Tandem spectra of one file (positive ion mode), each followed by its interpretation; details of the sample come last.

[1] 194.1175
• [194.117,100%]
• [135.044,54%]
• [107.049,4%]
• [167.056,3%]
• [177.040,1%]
Ion formula C11H16NO2+; adduct and structure open. Estimated probability 0.99. tR 0.5 min.
Assigned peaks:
- m/z 107.049 C7H7O+
- m/z 135.044 C8H7O2+
- m/z 194.117 C11H16NO2+ precursor

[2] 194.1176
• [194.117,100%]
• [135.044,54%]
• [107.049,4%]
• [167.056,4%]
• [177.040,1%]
Ion formula C11H16NO2+; adduct and structure open. Estimated probability 0.99. tR 0.5 min.
Assigned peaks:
- m/z 107.049 C7H7O+
- m/z 135.044 C8H7O2+
- m/z 194.117 C11H16NO2+ precursor

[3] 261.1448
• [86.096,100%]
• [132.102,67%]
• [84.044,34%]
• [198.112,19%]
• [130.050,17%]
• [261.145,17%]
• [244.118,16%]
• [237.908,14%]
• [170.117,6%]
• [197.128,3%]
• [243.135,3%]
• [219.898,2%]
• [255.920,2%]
Putatively gamma-Glutamylleucine (C11H20N2O5, [M+H]+): CC(C)CC(NC(=O)CCC(N)C(=O)O)C(=O)O Regioisomers cannot be ruled out by MS2. tR 0.7 min.
Assigned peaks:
- m/z 84.044 C4H6NO+
- m/z 86.096 C5H12N+
- m/z 130.050 C5H8NO3+
- m/z 132.102 C6H14NO2+
- m/z 170.117 C9H16NO2+
- m/z 198.112 C10H16NO3+
- m/z 243.135 C11H19N2O4+
- m/z 244.118 C11H18NO5+
- m/z 261.145 C11H21N2O5+ precursor

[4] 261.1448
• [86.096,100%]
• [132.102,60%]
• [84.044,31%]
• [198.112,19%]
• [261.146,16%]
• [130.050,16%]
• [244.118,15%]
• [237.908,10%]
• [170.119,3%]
gamma-Glutamylleucine, C11H20N2O5, [M+H]+, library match (level 2). SMILES N(C(=O)CCC(N)C(=O)O)C(CC(C)C)C(=O)O A positional isomer or stereoisomer could give the same spectrum. tR 0.8 min.
Assigned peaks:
- m/z 84.044 C4H6NO+
- m/z 86.096 C5H12N+
- m/z 130.050 C5H8NO3+
- m/z 132.102 C6H14NO2+
- m/z 198.112 C10H16NO3+
- m/z 244.118 C11H18NO5+
- m/z 261.146 C11H21N2O5+ precursor

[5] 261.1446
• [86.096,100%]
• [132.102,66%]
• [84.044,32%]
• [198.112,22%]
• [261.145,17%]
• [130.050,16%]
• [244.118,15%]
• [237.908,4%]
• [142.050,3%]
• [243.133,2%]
Level 2: gamma-Glutamylleucine | C11H20N2O5 | [M+H]+ | CC(C)CC(NC(=O)CCC(N)C(=O)O)C(=O)O No standard was run, so an isomer is possible. tR 0.9 min.
Assigned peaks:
- m/z 84.044 C4H6NO+
- m/z 86.096 C5H12N+
- m/z 130.050 C5H8NO3+
- m/z 132.102 C6H14NO2+
- m/z 142.050 C6H8NO3+
- m/z 198.112 C10H16NO3+
- m/z 243.133 C11H19N2O4+
- m/z 244.118 C11H18NO5+
- m/z 261.145 C11H21N2O5+ precursor

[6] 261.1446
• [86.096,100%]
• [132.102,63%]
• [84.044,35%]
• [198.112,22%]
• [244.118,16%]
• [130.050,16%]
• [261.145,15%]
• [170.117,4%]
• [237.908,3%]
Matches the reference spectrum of gamma-Glutamylleucine. Formula C11H20N2O5, ion [M+H]+, structure CC(C)CC(NC(=O)CCC(N)C(=O)O)C(=O)O. Isomers are not excluded. tR 1.0 min.
Assigned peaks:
- m/z 84.044 C4H6NO+
- m/z 86.096 C5H12N+
- m/z 130.050 C5H8NO3+
- m/z 132.102 C6H14NO2+
- m/z 170.117 C9H16NO2+
- m/z 198.112 C10H16NO3+
- m/z 244.118 C11H18NO5+
- m/z 261.145 C11H21N2O5+ precursor

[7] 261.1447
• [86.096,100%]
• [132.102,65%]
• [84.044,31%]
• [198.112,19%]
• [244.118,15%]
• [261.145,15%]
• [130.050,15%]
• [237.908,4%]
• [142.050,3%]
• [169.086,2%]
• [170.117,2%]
Level 2: gamma-Glutamylleucine | C11H20N2O5 | [M+H]+ | CC(C)CC(NC(=O)CCC(N)C(=O)O)C(=O)O Isomers are not excluded. tR 1.1 min.
Assigned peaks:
- m/z 84.044 C4H6NO+
- m/z 86.096 C5H12N+
- m/z 130.050 C5H8NO3+
- m/z 132.102 C6H14NO2+
- m/z 142.050 C6H8NO3+
- m/z 169.086 C9H13O3+
- m/z 170.117 C9H16NO2+
- m/z 198.112 C10H16NO3+
- m/z 244.118 C11H18NO5+
- m/z 261.145 C11H21N2O5+ precursor

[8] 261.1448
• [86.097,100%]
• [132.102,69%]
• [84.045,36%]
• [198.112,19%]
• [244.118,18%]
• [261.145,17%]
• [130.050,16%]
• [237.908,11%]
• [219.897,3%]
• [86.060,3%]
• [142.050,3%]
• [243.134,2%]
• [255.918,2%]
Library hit: gamma-Glutamylleucine; C11H20N2O5; [M+H]+; C(=O)(O)C(CC(C)C)NC(=O)CCC(N)C(=O)O. A positional isomer or stereoisomer could give the same spectrum. tR 1.3 min.
Assigned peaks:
- m/z 84.045 C4H6NO+
- m/z 86.060 C4H8NO+
- m/z 86.097 C5H12N+
- m/z 130.050 C5H8NO3+
- m/z 132.102 C6H14NO2+
- m/z 142.050 C6H8NO3+
- m/z 198.112 C10H16NO3+
- m/z 243.134 C11H19N2O4+
- m/z 244.118 C11H18NO5+
- m/z 261.145 C11H21N2O5+ precursor

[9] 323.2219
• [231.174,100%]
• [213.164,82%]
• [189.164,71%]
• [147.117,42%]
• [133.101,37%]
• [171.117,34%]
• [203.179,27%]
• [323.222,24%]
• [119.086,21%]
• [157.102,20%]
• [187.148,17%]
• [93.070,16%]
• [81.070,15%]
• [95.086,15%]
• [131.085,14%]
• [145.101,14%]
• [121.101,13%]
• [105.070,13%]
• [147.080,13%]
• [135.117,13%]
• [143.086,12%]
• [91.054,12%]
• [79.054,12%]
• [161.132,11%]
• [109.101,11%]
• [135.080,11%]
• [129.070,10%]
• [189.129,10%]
Ion formula C19H31O4+; adduct and structure open. Estimated probability 1.00. tR 4.3 min.
Assigned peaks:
- m/z 79.054 C6H7+
- m/z 81.070 C6H9+
- m/z 91.054 C7H7+
- m/z 93.070 C7H9+
- m/z 95.086 C7H11+
- m/z 105.070 C8H9+
- m/z 109.101 C8H13+
- m/z 119.086 C9H11+
- m/z 121.101 C9H13+
- m/z 129.070 C10H9+
- m/z 131.085 C10H11+
- m/z 133.101 C10H13+
- m/z 135.080 C9H11O+
- m/z 135.117 C10H15+
- m/z 143.086 C11H11+
- m/z 145.101 C11H13+
- m/z 147.080 C10H11O+
- m/z 147.117 C11H15+
- m/z 157.102 C12H13+
- m/z 161.132 C12H17+
- m/z 171.117 C13H15+
- m/z 187.148 C14H19+
- m/z 189.164 C14H21+
- m/z 203.179 C15H23+
- m/z 213.164 C16H21+
- m/z 231.174 C16H23O+
- m/z 323.222 C19H31O4+ precursor

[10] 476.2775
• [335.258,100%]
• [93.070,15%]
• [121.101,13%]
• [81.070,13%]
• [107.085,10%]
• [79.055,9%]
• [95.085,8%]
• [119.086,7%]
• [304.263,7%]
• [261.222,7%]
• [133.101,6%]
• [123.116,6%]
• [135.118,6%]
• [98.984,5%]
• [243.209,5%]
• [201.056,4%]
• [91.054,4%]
LPE 18:3, C23H42NO7P, [M+H]+; lysophosphatidylethanolamine by its class-specific fragments. tR 4.5 min.
Assigned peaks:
- m/z 79.055 C6H7+
- m/z 81.070 C6H9+
- m/z 91.054 C7H7+
- m/z 93.070 C7H9+
- m/z 95.085 C7H11+
- m/z 98.984 H4O4P+
- m/z 107.085 C8H11+
- m/z 119.086 C9H11+
- m/z 121.101 C9H13+
- m/z 123.116 C9H15+
- m/z 133.101 C10H13+
- m/z 135.118 C10H15+
- m/z 261.222 C18H29O+
- m/z 304.263 C20H34NO+
- m/z 335.258 C21H35O3+

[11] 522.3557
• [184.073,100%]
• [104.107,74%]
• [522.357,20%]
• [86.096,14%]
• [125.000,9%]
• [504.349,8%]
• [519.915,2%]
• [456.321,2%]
Lipid: LPC 18:1 (C26H52NO7P, [M+H]+). The chain is known only by its carbons and double bonds. tR 5.1 min.
Assigned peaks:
- m/z 86.096 C5H12N+
- m/z 104.107 C5H14NO+
- m/z 125.000 C2H6O4P+
- m/z 184.073 C5H15NO4P+
- m/z 522.357 C26H53NO7P+ precursor

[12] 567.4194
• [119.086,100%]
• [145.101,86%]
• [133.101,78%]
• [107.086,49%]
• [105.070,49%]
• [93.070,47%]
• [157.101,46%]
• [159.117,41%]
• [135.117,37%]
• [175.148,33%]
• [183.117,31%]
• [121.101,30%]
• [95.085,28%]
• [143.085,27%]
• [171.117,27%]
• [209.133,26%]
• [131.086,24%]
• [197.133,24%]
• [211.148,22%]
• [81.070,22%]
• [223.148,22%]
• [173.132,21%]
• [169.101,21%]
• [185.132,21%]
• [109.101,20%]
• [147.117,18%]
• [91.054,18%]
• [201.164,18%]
Likely formula C40H54O2 ([M+H]+, ion C40H55O2+). Estimated probability 0.85. tR 6.9 min.
Ranked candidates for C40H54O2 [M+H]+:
- Diatoxanthin, CC(C#CC1=C(C)CC(O)CC1(C)C)=CC=CC(C)=CC=CC=C(C)C=CC=C(C)C=CC1=C(C)CC(O)CC1(C)C (0.11)
- none of these (0.89)
Assigned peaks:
- m/z 81.070 C6H9+
- m/z 91.054 C7H7+
- m/z 93.070 C7H9+
- m/z 95.085 C7H11+
- m/z 105.070 C8H9+
- m/z 107.086 C8H11+
- m/z 109.101 C8H13+
- m/z 119.086 C9H11+
- m/z 121.101 C9H13+
- m/z 131.086 C10H11+
- m/z 133.101 C10H13+
- m/z 135.117 C10H15+
- m/z 143.085 C11H11+
- m/z 145.101 C11H13+
- m/z 147.117 C11H15+
- m/z 157.101 C12H13+
- m/z 159.117 C12H15+
- m/z 169.101 C13H13+
- m/z 171.117 C13H15+
- m/z 173.132 C13H17+
- m/z 175.148 C13H19+
- m/z 183.117 C14H15+
- m/z 185.132 C14H17+
- m/z 197.133 C15H17+
- m/z 201.164 C15H21+
- m/z 209.133 C16H17+
- m/z 211.148 C16H19+
- m/z 223.148 C17H19+

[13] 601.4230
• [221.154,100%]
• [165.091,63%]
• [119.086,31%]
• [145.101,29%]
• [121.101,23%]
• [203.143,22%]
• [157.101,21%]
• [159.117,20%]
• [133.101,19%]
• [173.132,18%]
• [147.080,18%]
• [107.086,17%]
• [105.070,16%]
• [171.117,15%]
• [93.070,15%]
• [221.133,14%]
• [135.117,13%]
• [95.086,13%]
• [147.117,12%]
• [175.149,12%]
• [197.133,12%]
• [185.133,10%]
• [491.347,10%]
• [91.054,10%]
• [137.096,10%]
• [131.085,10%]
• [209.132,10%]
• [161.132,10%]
Ion formula C40H57O4+; adduct and structure open. Estimated probability 1.00. tR 7.9 min.
Assigned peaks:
- m/z 91.054 C7H7+
- m/z 93.070 C7H9+
- m/z 95.086 C7H11+
- m/z 105.070 C8H9+
- m/z 107.086 C8H11+
- m/z 119.086 C9H11+
- m/z 121.101 C9H13+
- m/z 131.085 C10H11+
- m/z 133.101 C10H13+
- m/z 135.117 C10H15+
- m/z 137.096 C9H13O+
- m/z 145.101 C11H13+
- m/z 147.080 C10H11O+
- m/z 147.117 C11H15+
- m/z 157.101 C12H13+
- m/z 159.117 C12H15+
- m/z 161.132 C12H17+
- m/z 165.091 C10H13O2+
- m/z 171.117 C13H15+
- m/z 173.132 C13H17+
- m/z 175.149 C13H19+
- m/z 185.133 C14H17+
- m/z 197.133 C15H17+
- m/z 203.143 C14H19O+
- m/z 209.132 C16H17+
- m/z 221.133 C17H17+
- m/z 221.154 C14H21O2+

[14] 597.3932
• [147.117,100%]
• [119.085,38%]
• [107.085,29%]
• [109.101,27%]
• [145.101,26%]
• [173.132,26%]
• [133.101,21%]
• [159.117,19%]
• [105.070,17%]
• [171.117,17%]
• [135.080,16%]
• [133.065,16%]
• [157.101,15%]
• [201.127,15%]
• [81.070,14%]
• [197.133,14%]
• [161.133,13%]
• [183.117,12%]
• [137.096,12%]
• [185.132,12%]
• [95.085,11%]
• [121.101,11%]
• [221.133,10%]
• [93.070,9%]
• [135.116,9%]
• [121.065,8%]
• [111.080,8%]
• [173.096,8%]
Ion formula C40H53O4+; adduct and structure open. Estimated probability 1.00. tR 8.1 min.
Assigned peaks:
- m/z 81.070 C6H9+
- m/z 93.070 C7H9+
- m/z 95.085 C7H11+
- m/z 105.070 C8H9+
- m/z 107.085 C8H11+
- m/z 109.101 C8H13+
- m/z 111.080 C7H11O+
- m/z 119.085 C9H11+
- m/z 121.065 C8H9O+
- m/z 121.101 C9H13+
- m/z 133.065 C9H9O+
- m/z 133.101 C10H13+
- m/z 135.080 C9H11O+
- m/z 135.116 C10H15+
- m/z 137.096 C9H13O+
- m/z 145.101 C11H13+
- m/z 147.117 C11H15+
- m/z 157.101 C12H13+
- m/z 159.117 C12H15+
- m/z 161.133 C12H17+
- m/z 171.117 C13H15+
- m/z 173.096 C12H13O+
- m/z 173.132 C13H17+
- m/z 183.117 C14H15+
- m/z 185.132 C14H17+
- m/z 197.133 C15H17+
- m/z 201.127 C14H17O+
- m/z 221.133 C17H17+

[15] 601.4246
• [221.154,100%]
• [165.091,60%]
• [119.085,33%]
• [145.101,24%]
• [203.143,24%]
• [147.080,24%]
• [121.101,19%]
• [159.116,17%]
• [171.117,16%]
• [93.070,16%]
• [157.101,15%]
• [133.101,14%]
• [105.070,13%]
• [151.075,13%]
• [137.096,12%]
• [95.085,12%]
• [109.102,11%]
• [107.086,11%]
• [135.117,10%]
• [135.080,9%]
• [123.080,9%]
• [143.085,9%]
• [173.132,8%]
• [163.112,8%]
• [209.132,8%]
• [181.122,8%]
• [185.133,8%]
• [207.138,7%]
Ion formula C40H57O4+; adduct and structure open. Estimated probability 1.00. tR 8.2 min.
Assigned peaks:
- m/z 93.070 C7H9+
- m/z 95.085 C7H11+
- m/z 105.070 C8H9+
- m/z 107.086 C8H11+
- m/z 109.102 C8H13+
- m/z 119.085 C9H11+
- m/z 121.101 C9H13+
- m/z 123.080 C8H11O+
- m/z 133.101 C10H13+
- m/z 135.080 C9H11O+
- m/z 135.117 C10H15+
- m/z 137.096 C9H13O+
- m/z 143.085 C11H11+
- m/z 145.101 C11H13+
- m/z 147.080 C10H11O+
- m/z 151.075 C9H11O2+
- m/z 157.101 C12H13+
- m/z 159.116 C12H15+
- m/z 163.112 C11H15O+
- m/z 165.091 C10H13O2+
- m/z 171.117 C13H15+
- m/z 173.132 C13H17+
- m/z 181.122 C11H17O2+
- m/z 185.133 C14H17+
- m/z 203.143 C14H19O+
- m/z 207.138 C13H19O2+
- m/z 209.132 C16H17+
- m/z 221.154 C14H21O2+

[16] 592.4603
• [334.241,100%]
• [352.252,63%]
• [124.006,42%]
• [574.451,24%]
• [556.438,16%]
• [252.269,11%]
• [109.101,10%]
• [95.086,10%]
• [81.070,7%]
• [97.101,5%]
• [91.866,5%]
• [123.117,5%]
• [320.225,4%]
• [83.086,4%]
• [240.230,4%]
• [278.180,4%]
Likely formula C32H65NO6S ([M+H]+, ion C32H66NO6S+). Estimated probability 0.96. tR 9.0 min.
Ranked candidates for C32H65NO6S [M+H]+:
- CC(C)CCCCCCCCCCCC(O)C(CS(=O)(=O)O)NC(=O)C(O)CCCCCCCCCCC(C)C (0.19)
- CCCCCCCCCCCCCCC(O)C(CS(=O)(=O)O)NC(=O)C(O)CCCCCCCCCCCCC (0.03)
- none of these (0.78)
Assigned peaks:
- m/z 81.070 C6H9+
- m/z 83.086 C6H11+
- m/z 95.086 C7H11+
- m/z 97.101 C7H13+
- m/z 109.101 C8H13+
- m/z 123.117 C9H15+
- m/z 124.006 C2H6NO3S+
- m/z 252.269 C17H34N+
- m/z 320.225 C16H34NO3S+
- m/z 334.241 C17H36NO3S+
- m/z 352.252 C17H38NO4S+
- m/z 556.438 C32H62NO4S+
- m/z 574.451 C32H64NO5S+

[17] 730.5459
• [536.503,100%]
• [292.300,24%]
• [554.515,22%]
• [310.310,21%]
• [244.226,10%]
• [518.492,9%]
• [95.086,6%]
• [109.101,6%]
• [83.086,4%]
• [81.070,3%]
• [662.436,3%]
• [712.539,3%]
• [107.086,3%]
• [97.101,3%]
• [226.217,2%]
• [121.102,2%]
Likely formula C40H75NO10 ([M+H]+, ion C40H76NO10+). Estimated probability 0.98. tR 9.0 min.
Ranked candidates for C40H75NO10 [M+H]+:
- CCCCCCC=CCCCCCCCCCC(O)C(COC1OC(C(=O)O)C(O)C(O)C1O)NC(=O)C(O)CCCCCCCCCCCC (0.45)
- none of these (0.55)
Assigned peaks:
- m/z 95.086 C7H11+
- m/z 109.101 C8H13+
- m/z 244.226 C14H30NO2+
- m/z 292.300 C20H38N+
- m/z 310.310 C20H40NO+
- m/z 518.492 C34H64NO2+
- m/z 536.503 C34H66NO3+
- m/z 554.515 C34H68NO4+

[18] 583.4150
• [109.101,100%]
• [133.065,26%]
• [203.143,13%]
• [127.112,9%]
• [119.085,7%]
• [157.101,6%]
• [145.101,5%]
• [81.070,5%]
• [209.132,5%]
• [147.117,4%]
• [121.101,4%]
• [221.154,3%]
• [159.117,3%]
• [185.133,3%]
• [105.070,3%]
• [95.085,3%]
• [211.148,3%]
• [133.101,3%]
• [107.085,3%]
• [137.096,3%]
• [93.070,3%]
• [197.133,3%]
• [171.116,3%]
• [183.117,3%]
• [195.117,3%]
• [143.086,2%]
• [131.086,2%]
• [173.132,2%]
Ion formula C40H55O3+; adduct and structure open. Estimated probability 1.00. tR 9.0 min.
Assigned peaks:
- m/z 81.070 C6H9+
- m/z 109.101 C8H13+
- m/z 119.085 C9H11+
- m/z 127.112 C8H15O+
- m/z 133.065 C9H9O+
- m/z 145.101 C11H13+
- m/z 157.101 C12H13+
- m/z 203.143 C14H19O+
- m/z 209.132 C16H17+

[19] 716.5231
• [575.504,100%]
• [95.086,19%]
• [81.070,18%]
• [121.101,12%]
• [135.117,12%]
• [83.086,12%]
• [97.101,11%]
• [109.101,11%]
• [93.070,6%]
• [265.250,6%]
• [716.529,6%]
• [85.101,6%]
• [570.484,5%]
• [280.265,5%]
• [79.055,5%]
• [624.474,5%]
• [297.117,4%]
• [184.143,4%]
phosphatidylethanolamine; PE 34:2; C39H74NO8P; [M+H]+. Only the total of carbons and double bonds is known. tR 9.0 min.
Assigned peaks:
- m/z 79.055 C6H7+
- m/z 81.070 C6H9+
- m/z 83.086 C6H11+
- m/z 85.101 C6H13+
- m/z 93.070 C7H9+
- m/z 95.086 C7H11+
- m/z 97.101 C7H13+
- m/z 109.101 C8H13+
- m/z 121.101 C9H13+
- m/z 135.117 C10H15+
- m/z 280.265 C18H34NO+
- m/z 575.504 C37H67O4+
- m/z 624.474 C36H67NO5P+
- m/z 716.529 C39H75NO8P+ precursor

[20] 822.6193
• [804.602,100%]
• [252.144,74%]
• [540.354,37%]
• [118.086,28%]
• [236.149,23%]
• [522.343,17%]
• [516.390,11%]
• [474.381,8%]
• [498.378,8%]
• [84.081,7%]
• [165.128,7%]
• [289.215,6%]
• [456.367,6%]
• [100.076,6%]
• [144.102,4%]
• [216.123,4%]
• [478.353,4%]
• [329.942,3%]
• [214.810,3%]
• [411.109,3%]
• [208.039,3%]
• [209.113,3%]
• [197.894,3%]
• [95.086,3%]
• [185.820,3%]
DGTS or DGTA betaine lipid; DGTS 41:8; C51H83NO7; [M+H]+. Sum composition; the individual chains are not resolved. tR 9.2 min.
Assigned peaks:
- m/z 84.081 C5H10N+
- m/z 100.076 C5H10NO+
- m/z 118.086 C5H12NO2+
- m/z 144.102 C7H14NO2+
- m/z 165.128 C11H17O+
- m/z 236.149 C10H22NO5+
- m/z 252.144 C10H22NO6+
- m/z 289.215 C19H29O2+
- m/z 456.367 C26H50NO5+
- m/z 474.381 C26H52NO6+
- m/z 498.378 C28H52NO6+
- m/z 516.390 C28H54NO7+
- m/z 522.343 C29H48NO7+

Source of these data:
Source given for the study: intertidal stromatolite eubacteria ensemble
MS platform: Q Exactive
Preparation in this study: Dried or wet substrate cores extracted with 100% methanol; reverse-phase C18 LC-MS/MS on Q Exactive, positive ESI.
Time: day 1
Extract: methanol (100%)
Material: stromatolite substrate core
Setting: Lower of pool
Method: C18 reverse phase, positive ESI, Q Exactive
Core depth: top
Project: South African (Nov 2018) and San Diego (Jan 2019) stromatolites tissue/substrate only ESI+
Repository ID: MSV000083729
